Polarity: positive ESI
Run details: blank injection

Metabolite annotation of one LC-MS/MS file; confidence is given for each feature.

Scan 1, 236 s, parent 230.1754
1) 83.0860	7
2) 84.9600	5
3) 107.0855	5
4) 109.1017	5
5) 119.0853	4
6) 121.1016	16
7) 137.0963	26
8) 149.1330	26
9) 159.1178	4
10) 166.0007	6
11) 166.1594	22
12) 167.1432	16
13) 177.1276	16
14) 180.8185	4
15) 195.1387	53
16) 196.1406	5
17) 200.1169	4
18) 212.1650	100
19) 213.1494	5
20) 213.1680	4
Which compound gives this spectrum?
Ion formula C12H24NO3+; adduct and structure open. Confidence 1.00.
Peak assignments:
- 83.0860 = C6H11+ loss of C6H13NO3
- 107.0855 = C8H11+ loss of C4H13NO3
- 109.1017 = C8H13+ loss of C4H11NO3
- 119.0853 = C9H11+ loss of C3H13NO3
- 121.1016 = C9H13+ loss of C3H11NO3
- 137.0963 = C9H13O+ loss of C3H11NO2
- 149.1330 = C11H17+ loss of CH7NO3
- 166.1594 = C11H20N+ loss of CH2O2 + H2O
- 167.1432 = C11H19O+ loss of CH5NO2
- 177.1276 = C12H17O+ loss of 2 H2O + NH3
- 195.1387 = C12H19O2+ loss of H2O + NH3
- 212.1650 = C12H22NO2+ loss of H2O
- 213.1494 = C12H21O3+ loss of NH3

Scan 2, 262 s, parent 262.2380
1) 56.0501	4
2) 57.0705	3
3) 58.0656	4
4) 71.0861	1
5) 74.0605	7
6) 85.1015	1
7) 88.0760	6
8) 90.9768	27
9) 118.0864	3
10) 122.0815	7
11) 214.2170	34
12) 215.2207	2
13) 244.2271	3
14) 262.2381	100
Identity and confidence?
Ion formula C14H32NO3+; adduct and structure open. Likely class: Organonitrogen compounds. Confidence 0.94.
Peak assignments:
- 56.0501 = C3H6N+
- 57.0705 = C4H9+
- 58.0656 = C3H8N+
- 74.0605 = C3H8NO+ loss of C11H24O2
- 88.0760 = C4H10NO+ loss of C10H22O2
- 118.0864 = C5H12NO2+ loss of C9H20O
- 122.0815 = C4H12NO3+ loss of C10H20
- 214.2170 = C13H28NO+ loss of CH4O2
- 244.2271 = C14H30NO2+ loss of H2O
- 262.2381 = C14H32NO3+ precursor
Ranked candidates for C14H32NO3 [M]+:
- CCCCCCCCCC[N+](O)(CCO)CCO (in silico): 0.15
- not listed: 0.85

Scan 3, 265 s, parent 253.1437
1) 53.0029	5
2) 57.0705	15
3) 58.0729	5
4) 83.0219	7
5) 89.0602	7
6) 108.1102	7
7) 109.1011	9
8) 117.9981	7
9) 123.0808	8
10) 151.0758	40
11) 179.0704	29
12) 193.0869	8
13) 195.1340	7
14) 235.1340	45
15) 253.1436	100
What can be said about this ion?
C14H21O4+; most likely C14H20O4 as [M+H]+. No structure assigned. Confidence 0.81.
Peak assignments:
- 53.0029 = C3HO+
- 57.0705 = C4H9+ loss of C10H12O4
- 109.1011 = C8H13+ loss of C6H8O4
- 123.0808 = C8H11O+ loss of C6H10O3
- 151.0758 = C9H11O2+ loss of C5H10O2
- 179.0704 = C10H11O3+ loss of C4H10O
- 193.0869 = C11H13O3+ loss of C3H8O
- 235.1340 = C14H19O3+ loss of H2O
- 253.1436 = C14H21O4+ precursor
